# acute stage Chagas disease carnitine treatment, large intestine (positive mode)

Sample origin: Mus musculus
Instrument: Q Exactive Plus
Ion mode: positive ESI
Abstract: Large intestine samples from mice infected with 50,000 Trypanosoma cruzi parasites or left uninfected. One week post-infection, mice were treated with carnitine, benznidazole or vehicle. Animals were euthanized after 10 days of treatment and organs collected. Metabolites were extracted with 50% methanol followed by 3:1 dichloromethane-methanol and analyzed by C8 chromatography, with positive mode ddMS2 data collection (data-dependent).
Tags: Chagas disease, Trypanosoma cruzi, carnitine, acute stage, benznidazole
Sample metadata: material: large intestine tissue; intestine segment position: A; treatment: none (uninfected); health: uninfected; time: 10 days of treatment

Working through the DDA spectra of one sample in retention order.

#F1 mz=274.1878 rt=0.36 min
- INTENSE: 84.0812 [C5H10N+], 274.1869 [C11H24N5O3+ precursor], 70.0657 [C4H8N+]
- MODERATE: 72.0813 [C4H10N+], 129.1022 [C6H13N2O+], 175.1188 [C6H15N4O2+ (loss of C5H9NO)], 137.0457 [C5H5N4O+], 116.0707 [C5H10NO2+], 147.1127 [C6H15N2O2+], 130.0863 [C6H12NO2+], 84.0449 [C4H6NO+]
- FAINT: 113.0000, 60.0563, 102.0917 [C5H12NO+], 74.0606 [C3H8NO+], 158.0923 [C6H12N3O2+], 86.0968 [C5H12N+], 257.1604 [C11H21N4O3+ (loss of NH3)], 112.0871 [C5H10N3+], 104.1073 [C5H14NO+], 56.0502 [C3H6N+], 159.0275, 85.0845, 115.0867, 272.1706, 230.1373, 142.0976, 265.1698
ID: Likely formula C11H23N5O3 ([M+H]+, ion C11H24N5O3+).

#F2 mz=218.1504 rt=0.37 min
- INTENSE: 84.0812 [C5H10N+], 72.0813 [C4H10N+]
- MODERATE: 130.0863 [C6H12NO2+ (loss of C3H8N2O)], 129.1023 [C6H13N2O+ (loss of C3H7NO2)], 147.1127 [C6H15N2O2+ (loss of C3H5NO)], 86.0969 [C5H12N+], 218.1507 [C9H20N3O3+ precursor], 70.0657 [C4H8N+]
- FAINT: 84.0448 [C4H6NO+], 85.0288 [C4H5O2+], 74.0606 [C3H8NO+], 144.1017 [C7H14NO2+ (loss of C2H6N2O)], 56.0502 [C3H6N+], 55.0550, 85.0847, 102.0917, 130.0500 [C5H8NO3+ (loss of C4H12N2)], 90.0553 [C3H8NO2+], 175.0455, 112.1123, 201.1237 [C9H17N2O3+ (loss of NH3)], 101.1077 [C5H13N2+], 200.1403 [C9H18N3O2+ (loss of H2O)], 133.0346, 116.0710 [C5H10NO2+], 60.0452, 60.0814, 102.0552 [C4H8NO2+]
ID: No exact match. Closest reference: Lysyl-Isoleucine, CCC(C)C(NC(=O)C(N)CCCCN)C(=O)O ([M+H]+ 260.1969), shifted by -42.0470 (-C3H6). So [M+H]+ of C9H19N3O3. The link is tentative.

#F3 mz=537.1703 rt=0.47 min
- INTENSE: 137.0457
- MODERATE: 84.0812 [C5H10N+], 70.0657 [C4H8N+]
- FAINT: 129.1023 [C6H13N2O+], 86.0968 [C5H12N+], 152.0566, 84.0449 [C4H6NO+], 72.0813 [C4H10N+], 138.0491, 126.0913, 110.0715, 130.0863, 231.0427
ID: The ion is C20H25N8O10+. Class: Purine nucleosides.
Possible structures for C10H12N4O5 [2M+H]+ (probability): 0.30 Inosine, O=c1nc[nH]c2c1ncn2C1OC(CO)C(O)C1O; 0.70 not listed

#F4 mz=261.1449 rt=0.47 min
- INTENSE: 84.0812 [C5H10N+], 86.0968 [C5H12N+]
- MODERATE: 85.0288 [C4H5O2+], 129.1023 [C6H13N2O+], 70.0657 [C4H8N+], 72.0813 [C4H10N+], 147.1127 [C6H15N2O2+], 84.0448 [C4H6NO+], 147.0763 [C5H11N2O3+], 130.0499 [C5H8NO3+], 130.0863 [C6H12NO2+]
- FAINT: 142.0321, 56.0502, 148.0604 [C5H10NO4+], 85.0844, 143.1177 [C7H15N2O+], 60.0815, 136.0758 [C8H10NO+], 243.1699, 69.0704 [C5H9+], 261.1483 [C11H21N2O5+ precursor], 126.0912, 171.1127 [C8H15N2O2+ (loss of C3H6O3)], 87.1002, 102.0552 [C4H8NO2+], 116.0707 [C5H10NO2+], 200.0708, 74.0606
ID: C11H20N2O5, [M+H]+: Leu-Glu or an isomer (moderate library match). CC(C)CC(N)C(=O)NC(CCC(=O)O)C(=O)O

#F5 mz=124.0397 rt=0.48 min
- INTENSE: 124.0393 [C6H6NO2+ precursor]
- MODERATE: 80.0500 [C5H6N+ (loss of CO2)]
- FAINT: 96.0448 [C5H6NO+ (loss of CO)], 78.0344 [C5H4N+ (loss of CH2O2)], 95.0496, 108.0120, 84.9600, 81.0531, 53.0392 [C4H5+ (loss of C2HNO2)], 122.0237
ID: The ion is C6H6NO2+. Class: Pyridines and derivatives.

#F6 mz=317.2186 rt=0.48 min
- INTENSE: 84.0812 [C5H10N+], 70.0657 [C4H8N+], 86.0968 [C5H12N+]
- MODERATE: 129.1023 [C6H13N2O+], 72.0813 [C4H10N+], 84.0449 [C4H6NO+], 317.2187 [C14H29N4O4+ precursor], 102.0553 [C4H8NO2+], 147.1127 [C6H15N2O2+], 130.0863 [C6H12NO2+], 137.0458 [C5H5N4O+], 126.0914 [C7H12NO+], 143.1178 [C7H15N2O+], 148.0603 [C5H10NO4+]
- FAINT: 116.0708 [C5H10NO2+], 130.0499 [C5H8NO3+], 110.0715, 60.0451, 189.1235 [C8H17N2O3+], 56.0502 [C3H6N+], 74.0606 [C3H8NO+], 175.1196, 85.0845, 186.1234 [C8H16N3O2+], 171.1128 [C8H15N2O2+], 132.1019 [C6H14NO2+], 136.0760, 147.0763 [C5H11N2O3+]
ID: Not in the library, but it fragments like Lysyl-Isoleucine (CCC(C)C(NC(=O)C(N)CCCCN)C(=O)O) offset by +57.0215 = +C2H3NO. Ion C14H29N4O4+, neutral C14H28N4O4. The link is tentative.

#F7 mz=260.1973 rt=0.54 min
- INTENSE: 84.0812 [C5H10N+], 86.0968 [C5H12N+]
- MODERATE: 70.0657 [C4H8N+], 72.0813 [C4H10N+], 85.0288 [C4H5O2+], 129.1022 [C6H13N2O+], 260.1967 [C12H26N3O3+ precursor], 84.0449 [C4H6NO+], 147.1126 [C6H15N2O2+], 200.0707, 60.0814 [C3H10N+], 130.0862 [C6H12NO2+]
- FAINT: 148.0602, 172.0753, 130.0498 [C5H8NO3+], 143.1177 [C7H15N2O+], 126.0912 [C7H12NO+], 56.0502 [C3H6N+], 85.0844, 161.0917 [C6H13N2O3+ (loss of C6H13N)], 105.1106, 147.0761 [C5H11N2O3+], 110.0715 [C5H8N3+], 102.0552 [C4H8NO2+], 104.1071, 87.1002, 171.1123, 116.0704
ID: Likely formula C12H25N3O3 ([M+H]+, ion C12H26N3O3+). Class: Carboxylic acids and derivatives.
Possible structures for C12H25N3O3 [M+H]+ (probability): 0.17 isoleucyl-lysine, CCC(C)C(N)C(=O)NC(CCCCN)C(=O)O; 0.10 leucyllysine, CC(C)CC(N)C(=O)NC(CCCCN)C(=O)O; 0.04 H-Lys-Leu-OH, CC(C)CC(NC(=O)C(N)CCCCN)C(=O)O; 0.04 Lysyl-Isoleucine, CCC(C)C(NC(=O)C(N)CCCCN)C(=O)O; 0.65 not listed

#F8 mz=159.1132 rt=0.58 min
- INTENSE: 70.0657 [C4H8N+ (loss of C3H7NO2)], 84.0813 [C5H10N+ (loss of C2H5NO2)]
- MODERATE: 86.0969 [C5H12N+ (loss of C2H3NO2)], 112.1123, 113.9639, 101.0601 [C5H9O2+ (loss of C2H6N2)], 72.0814 [C4H10N+ (loss of C3H5NO2)], 98.0604 [C5H8NO+ (loss of C2H7NO)], 113.0711 [C5H9N2O+ (loss of C2H6O)], 112.0760 [C6H10NO+ (loss of CH5NO)], 118.0653, 142.0863 [C7H12NO2+ (loss of NH3)], 55.9351, 72.9377, 100.0760 [C5H10NO+ (loss of C2H5NO)], 69.0705 [C5H9+ (loss of C2H6N2O2)], 133.0347, 129.1023 [C6H13N2O+ (loss of CH2O)], 128.9508, 56.0502 [C3H6N+], 55.0550 [C4H7+], 84.0449 [C4H6NO+ (loss of C3H9NO)], 60.0815 [C3H10N+ (loss of C4H5NO2)], 130.0864 [C6H12NO2+ (loss of CH3N)], 132.0809, 114.0375, 116.0708 [C5H10NO2+ (loss of C2H5N)], 114.0551 [C5H8NO2+ (loss of C2H7N)]
ID: The ion is C7H15N2O2+.
